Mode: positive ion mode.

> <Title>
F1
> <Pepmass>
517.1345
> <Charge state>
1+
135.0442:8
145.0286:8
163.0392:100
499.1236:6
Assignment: Ion formula C25H25O12+; adduct and structure open. Class: Organooxygen compounds.

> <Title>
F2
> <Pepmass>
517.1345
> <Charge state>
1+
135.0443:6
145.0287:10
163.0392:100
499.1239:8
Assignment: Isochlorogenic acid A, O=C(C=Cc1ccc(O)c(O)c1)OC1CC(O)(C(=O)O)CC(OC(=O)C=Cc2ccc(O)c(O)c2)C1O or a close isomer (C25H24O12, [M+H]+). Class: Organooxygen compounds.
Candidates for C25H24O12 [M+H]+, with the chance of each: Isochlorogenic acid A, O=C(C=Cc1ccc(O)c(O)c1)OC1CC(O)(C(=O)O)CC(OC(=O)C=Cc2ccc(O)c(O)c2)C1O 42%; 3,4-di-O-caffeoylquinic acid, O=C(C=Cc1ccc(O)c(O)c1)OC1CC(O)(C(=O)O)CC(O)C1OC(=O)C=Cc1ccc(O)c(O)c1 17%; Cynarin, O=C(C=Cc1ccc(O)c(O)c1)OC1CC(OC(=O)C=Cc2ccc(O)c(O)c2)(C(=O)O)CC(O)C1O 13%; 1,4-Dicaffeoylquinic acid, O=C(C=Cc1ccc(O)c(O)c1)OC1C(O)CC(OC(=O)C=Cc2ccc(O)c(O)c2)(C(=O)O)CC1O 6%; none of these 22%

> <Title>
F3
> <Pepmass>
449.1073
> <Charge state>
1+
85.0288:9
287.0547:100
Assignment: Assigned ions: 287.0547 C15H11O6+, 85.0288 C4H5O2+. Ion formula C21H21O11+; adduct and structure open.

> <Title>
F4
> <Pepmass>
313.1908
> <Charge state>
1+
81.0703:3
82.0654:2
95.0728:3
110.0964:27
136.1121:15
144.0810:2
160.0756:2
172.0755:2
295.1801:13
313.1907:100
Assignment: Ion formula C19H25N2O2+; adduct and structure open.

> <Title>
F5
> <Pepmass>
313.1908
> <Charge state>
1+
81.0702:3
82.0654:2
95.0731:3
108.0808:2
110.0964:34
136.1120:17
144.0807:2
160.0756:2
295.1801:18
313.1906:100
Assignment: Ion formula C19H25N2O2+; adduct and structure open.

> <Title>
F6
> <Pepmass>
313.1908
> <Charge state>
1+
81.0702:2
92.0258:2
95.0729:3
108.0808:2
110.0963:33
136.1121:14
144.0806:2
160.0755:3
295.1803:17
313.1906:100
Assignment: Ion formula C19H25N2O2+; adduct and structure open.

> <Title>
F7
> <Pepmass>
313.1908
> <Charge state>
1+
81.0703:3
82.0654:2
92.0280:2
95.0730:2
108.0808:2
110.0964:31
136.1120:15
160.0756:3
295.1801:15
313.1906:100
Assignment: Ion formula C19H25N2O2+; adduct and structure open.

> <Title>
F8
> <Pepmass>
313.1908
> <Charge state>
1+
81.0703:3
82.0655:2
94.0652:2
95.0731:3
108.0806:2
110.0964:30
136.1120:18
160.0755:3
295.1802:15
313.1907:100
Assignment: Ion formula C19H25N2O2+; adduct and structure open.

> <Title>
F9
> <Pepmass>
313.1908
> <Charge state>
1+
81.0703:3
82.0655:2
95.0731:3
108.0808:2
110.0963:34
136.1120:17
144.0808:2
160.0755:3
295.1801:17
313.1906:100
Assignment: Ion formula C19H25N2O2+; adduct and structure open.

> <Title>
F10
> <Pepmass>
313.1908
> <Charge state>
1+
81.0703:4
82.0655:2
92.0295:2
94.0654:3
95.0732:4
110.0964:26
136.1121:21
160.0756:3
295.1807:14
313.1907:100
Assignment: Ion formula C19H25N2O2+; adduct and structure open.

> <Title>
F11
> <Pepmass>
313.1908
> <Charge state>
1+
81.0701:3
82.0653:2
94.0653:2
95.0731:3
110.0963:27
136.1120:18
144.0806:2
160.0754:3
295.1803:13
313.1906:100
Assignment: Ion formula C19H25N2O2+; adduct and structure open.

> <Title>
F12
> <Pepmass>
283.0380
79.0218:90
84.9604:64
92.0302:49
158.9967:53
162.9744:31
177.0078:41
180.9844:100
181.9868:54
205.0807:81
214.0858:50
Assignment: Unassigned.

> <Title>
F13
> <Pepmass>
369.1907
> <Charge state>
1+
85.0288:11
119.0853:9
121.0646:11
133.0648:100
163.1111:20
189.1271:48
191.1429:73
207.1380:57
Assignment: Ion formula C19H29O7+; adduct and structure open.

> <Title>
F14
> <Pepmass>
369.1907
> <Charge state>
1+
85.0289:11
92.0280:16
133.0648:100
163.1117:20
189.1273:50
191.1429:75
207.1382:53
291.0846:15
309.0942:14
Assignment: Ion formula C19H29O7+; adduct and structure open.

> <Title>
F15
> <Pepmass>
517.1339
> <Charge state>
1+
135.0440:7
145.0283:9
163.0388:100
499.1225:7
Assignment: Ion formula C25H25O12+; adduct and structure open. Class: Organooxygen compounds.

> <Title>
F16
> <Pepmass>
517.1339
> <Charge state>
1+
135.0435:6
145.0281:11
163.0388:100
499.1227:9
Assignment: Fragment formulas: 499.1227 C25H23O11+, 163.0388 C9H7O3+, 145.0281 C9H5O2+. Isochlorogenic acid A, O=C(C=Cc1ccc(O)c(O)c1)OC1CC(O)(C(=O)O)CC(OC(=O)C=Cc2ccc(O)c(O)c2)C1O or a close isomer (C25H24O12, [M+H]+). Class: Organooxygen compounds.
Candidates for C25H24O12 [M+H]+, with the chance of each: Isochlorogenic acid A, O=C(C=Cc1ccc(O)c(O)c1)OC1CC(O)(C(=O)O)CC(OC(=O)C=Cc2ccc(O)c(O)c2)C1O 42%; 3,4-di-O-caffeoylquinic acid, O=C(C=Cc1ccc(O)c(O)c1)OC1CC(O)(C(=O)O)CC(O)C1OC(=O)C=Cc1ccc(O)c(O)c1 17%; Cynarin, O=C(C=Cc1ccc(O)c(O)c1)OC1CC(OC(=O)C=Cc2ccc(O)c(O)c2)(C(=O)O)CC(O)C1O 13%; 1,4-Dicaffeoylquinic acid, O=C(C=Cc1ccc(O)c(O)c1)OC1C(O)CC(OC(=O)C=Cc2ccc(O)c(O)c2)(C(=O)O)CC1O 6%; none of these 22%

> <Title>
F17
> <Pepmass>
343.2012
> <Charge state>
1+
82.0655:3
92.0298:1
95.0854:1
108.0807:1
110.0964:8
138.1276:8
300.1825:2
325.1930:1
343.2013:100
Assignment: Likely formula C20H26N2O3 ([M+H]+, ion C20H27N2O3+).
Candidates for C20H26N2O3 [M+H]+, with the chance of each: CCC1CN2CCC1CC2C(O)c1cc(=O)[nH]c2ccc(OC)cc12 23%; none of these 77%

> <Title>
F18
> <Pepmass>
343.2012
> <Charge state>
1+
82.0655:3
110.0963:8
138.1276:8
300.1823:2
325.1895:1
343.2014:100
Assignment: Fragment formulas: 138.1276 C9H16N+, 110.0963 C7H12N+, 82.0655 C5H8N+. Likely formula C20H26N2O3 ([M+H]+, ion C20H27N2O3+).
Candidates for C20H26N2O3 [M+H]+, with the chance of each: CCC1CN2CCC1CC2C(O)c1cc(=O)[nH]c2ccc(OC)cc12 23%; none of these 77%

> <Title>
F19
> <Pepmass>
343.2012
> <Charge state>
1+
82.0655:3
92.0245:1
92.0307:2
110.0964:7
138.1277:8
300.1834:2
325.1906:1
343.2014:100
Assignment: Peaks explained: 325.1906 C20H25N2O2+, 138.1277 C9H16N+, 110.0964 C7H12N+, 82.0655 C5H8N+. Likely formula C20H26N2O3 ([M+H]+, ion C20H27N2O3+).
Candidates for C20H26N2O3 [M+H]+, with the chance of each: CCC1CN2CCC1CC2C(O)c1cc(=O)[nH]c2ccc(OC)cc12 23%; none of these 77%

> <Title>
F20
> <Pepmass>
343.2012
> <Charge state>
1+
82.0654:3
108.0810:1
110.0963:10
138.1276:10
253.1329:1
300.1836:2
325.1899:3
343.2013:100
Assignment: Likely formula C20H26N2O3 ([M+H]+, ion C20H27N2O3+).
Candidates for C20H26N2O3 [M+H]+, with the chance of each: CCC1CN2CCC1CC2C(O)c1cc(=O)[nH]c2ccc(OC)cc12 23%; none of these 77%

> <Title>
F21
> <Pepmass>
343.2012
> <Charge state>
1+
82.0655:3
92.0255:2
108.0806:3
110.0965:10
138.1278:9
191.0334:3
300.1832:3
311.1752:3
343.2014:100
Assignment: Fragments: 138.1278 C9H16N+, 110.0965 C7H12N+. Likely formula C20H26N2O3 ([M+H]+, ion C20H27N2O3+).
Candidates for C20H26N2O3 [M+H]+, with the chance of each: CCC1CN2CCC1CC2C(O)c1cc(=O)[nH]c2ccc(OC)cc12 23%; none of these 77%

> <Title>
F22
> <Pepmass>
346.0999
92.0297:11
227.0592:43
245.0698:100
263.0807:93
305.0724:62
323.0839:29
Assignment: Not annotated.

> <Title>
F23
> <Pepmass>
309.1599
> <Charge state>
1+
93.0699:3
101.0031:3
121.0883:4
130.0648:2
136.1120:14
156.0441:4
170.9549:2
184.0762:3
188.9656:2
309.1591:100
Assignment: Ion formula C19H21N2O2+; adduct and structure open. Class: Quinolines and derivatives.

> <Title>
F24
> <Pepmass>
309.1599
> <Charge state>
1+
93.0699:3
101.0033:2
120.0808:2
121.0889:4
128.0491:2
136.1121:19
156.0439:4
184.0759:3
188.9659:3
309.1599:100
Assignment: Peaks explained: 184.0759 C12H10NO+, 156.0439 C10H6NO+, 136.1121 C9H14N+, 128.0491 C9H6N+, 120.0808 C8H10N+, 93.0699 C7H9+. Ion formula C19H21N2O2+; adduct and structure open. Class: Quinolines and derivatives.

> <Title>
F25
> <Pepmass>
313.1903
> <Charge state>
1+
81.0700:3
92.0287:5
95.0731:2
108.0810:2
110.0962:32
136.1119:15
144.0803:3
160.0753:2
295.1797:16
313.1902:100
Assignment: Ion formula C19H25N2O2+; adduct and structure open.

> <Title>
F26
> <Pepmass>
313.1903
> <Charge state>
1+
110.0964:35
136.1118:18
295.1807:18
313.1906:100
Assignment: Ion formula C19H25N2O2+; adduct and structure open.

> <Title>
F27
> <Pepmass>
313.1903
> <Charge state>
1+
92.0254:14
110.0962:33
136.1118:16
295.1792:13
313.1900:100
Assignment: Assigned ions: 136.1118 C9H14N+, 110.0962 C7H12N+. Ion formula C19H25N2O2+; adduct and structure open.

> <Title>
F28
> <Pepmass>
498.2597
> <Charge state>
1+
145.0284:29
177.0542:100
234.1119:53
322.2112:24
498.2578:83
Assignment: Fragments: 234.1119 C13H16NO3+, 177.0542 C10H9O3+, 145.0284 C9H5O2+. Di-feruloyl-spermidine, COc1cc(C=CC(=O)NCCCCNCCCNC(=O)C=Cc2ccc(O)c(OC)c2)ccc1O or a close isomer (C27H35N3O6, [M+H]+). Class: Phenols.
Candidates for C27H35N3O6 [M+H]+, with the chance of each: Di-feruloyl-spermidine, COc1cc(C=CC(=O)NCCCCNCCCNC(=O)C=Cc2ccc(O)c(OC)c2)ccc1O 41%; COc1cc(C=CC(=O)NCCCN(CCCCN)C(=O)C=Cc2ccc(O)c(OC)c2)ccc1O 14%; COc1cc(C=CC(=O)NCCCCN(CCCN)C(=O)C=Cc2ccc(O)c(OC)c2)ccc1O 10%; none of these 35%

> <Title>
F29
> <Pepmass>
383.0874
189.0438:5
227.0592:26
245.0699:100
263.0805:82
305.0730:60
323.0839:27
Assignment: No annotation.

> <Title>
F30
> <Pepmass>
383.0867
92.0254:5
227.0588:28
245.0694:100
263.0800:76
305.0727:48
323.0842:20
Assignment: Unassigned.

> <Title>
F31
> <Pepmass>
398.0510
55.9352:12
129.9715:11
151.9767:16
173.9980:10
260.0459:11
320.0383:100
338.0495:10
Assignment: Not annotated.

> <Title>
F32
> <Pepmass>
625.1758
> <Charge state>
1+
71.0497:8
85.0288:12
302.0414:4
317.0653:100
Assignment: Fragment formulas: 317.0653 C16H13O7+, 85.0288 C4H5O2+. C28H32O16, seen as [M+H]+. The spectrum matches isorhamnetin-3-O-rutinoside, COc1cc(-c2oc3cc(O)cc(O)c3c(=O)c2OC2OC(COC3OC(C)C(O)C(O)C3O)C(O)C(O)C2O)ccc1O (MSI level 2). Could also be COc1cc(-c2oc3cc(O)cc(O)c3c(=O)c2OCC2OC(OC3OC(C)C(O)C(O)C3O)C(O)C(O)C2O)ccc1O. Belongs to Flavonoids.

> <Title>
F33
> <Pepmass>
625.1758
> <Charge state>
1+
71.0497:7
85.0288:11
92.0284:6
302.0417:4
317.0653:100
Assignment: Level 2: isorhamnetin-3-O-rutinoside | C28H32O16 | [M+H]+ | COc1cc(-c2oc3cc(O)cc(O)c3c(=O)c2OC2OC(COC3OC(C)C(O)C(O)C3O)C(O)C(O)C2O)ccc1O The spectrum does not separate it from COc1cc(-c2oc3cc(O)cc(O)c3c(=O)c2OCC2OC(OC3OC(C)C(O)C(O)C3O)C(O)C(O)C2O)ccc1O. (Phenylpropanoids and polyketides / Flavonoids).

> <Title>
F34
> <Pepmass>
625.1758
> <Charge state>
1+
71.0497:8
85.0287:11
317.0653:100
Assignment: isorhamnetin-3-O-rutinoside, C28H32O16, [M+H]+, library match (level 2). SMILES COc1cc(-c2oc3cc(O)cc(O)c3c(=O)c2OC2OC(COC3OC(C)C(O)C(O)C3O)C(O)C(O)C2O)ccc1O Ambiguous: COc1cc(-c2oc3cc(O)cc(O)c3c(=O)c2OCC2OC(OC3OC(C)C(O)C(O)C3O)C(O)C(O)C2O)ccc1O fits too. Class: Phenylpropanoids and polyketides / Flavonoids.

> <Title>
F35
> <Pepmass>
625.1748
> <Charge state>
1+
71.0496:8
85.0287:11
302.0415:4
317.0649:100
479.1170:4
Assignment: Assigned ions: 317.0649 C16H13O7+, 85.0287 C4H5O2+. Neutral formula C28H32O16 ([M+H]+); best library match isorhamnetin-3-O-rutinoside, SMILES COc1cc(-c2oc3cc(O)cc(O)c3c(=O)c2OC2OC(COC3OC(C)C(O)C(O)C3O)C(O)C(O)C2O)ccc1O. The isomer COc1cc(-c2oc3cc(O)cc(O)c3c(=O)c2OCC2OC(OC3OC(C)C(O)C(O)C3O)C(O)C(O)C2O)ccc1O fits about as well. (Phenylpropanoids and polyketides > Flavonoids).

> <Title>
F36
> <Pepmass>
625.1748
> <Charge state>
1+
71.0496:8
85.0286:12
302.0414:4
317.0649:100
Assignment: C28H32O16, seen as [M+H]+. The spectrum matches isorhamnetin-3-O-rutinoside, COc1cc(-c2oc3cc(O)cc(O)c3c(=O)c2OC2OC(COC3OC(C)C(O)C(O)C3O)C(O)C(O)C2O)ccc1O (MSI level 2). Could also be COc1cc(-c2oc3cc(O)cc(O)c3c(=O)c2OCC2OC(OC3OC(C)C(O)C(O)C3O)C(O)C(O)C2O)ccc1O. Class: Phenylpropanoids and polyketides > Flavonoids.

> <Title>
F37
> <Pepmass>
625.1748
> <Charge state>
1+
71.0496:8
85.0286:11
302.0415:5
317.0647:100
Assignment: Assigned ions: 317.0647 C16H13O7+, 85.0286 C4H5O2+, 71.0496 C4H7O+. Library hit: isorhamnetin-3-O-rutinoside; C28H32O16; [M+H]+; COc1cc(-c2oc3cc(O)cc(O)c3c(=O)c2OC2OC(COC3OC(C)C(O)C(O)C3O)C(O)C(O)C2O)ccc1O. The spectrum does not separate it from COc1cc(-c2oc3cc(O)cc(O)c3c(=O)c2OCC2OC(OC3OC(C)C(O)C(O)C3O)C(O)C(O)C2O)ccc1O. Belongs to Flavonoids.

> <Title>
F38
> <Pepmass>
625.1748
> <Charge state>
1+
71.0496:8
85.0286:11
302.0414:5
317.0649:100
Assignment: Putatively isorhamnetin-3-O-rutinoside (C28H32O16, [M+H]+): COc1cc(-c2oc3cc(O)cc(O)c3c(=O)c2OC2OC(COC3OC(C)C(O)C(O)C3O)C(O)C(O)C2O)ccc1O Could also be COc1cc(-c2oc3cc(O)cc(O)c3c(=O)c2OCC2OC(OC3OC(C)C(O)C(O)C3O)C(O)C(O)C2O)ccc1O. Belongs to Flavonoids.
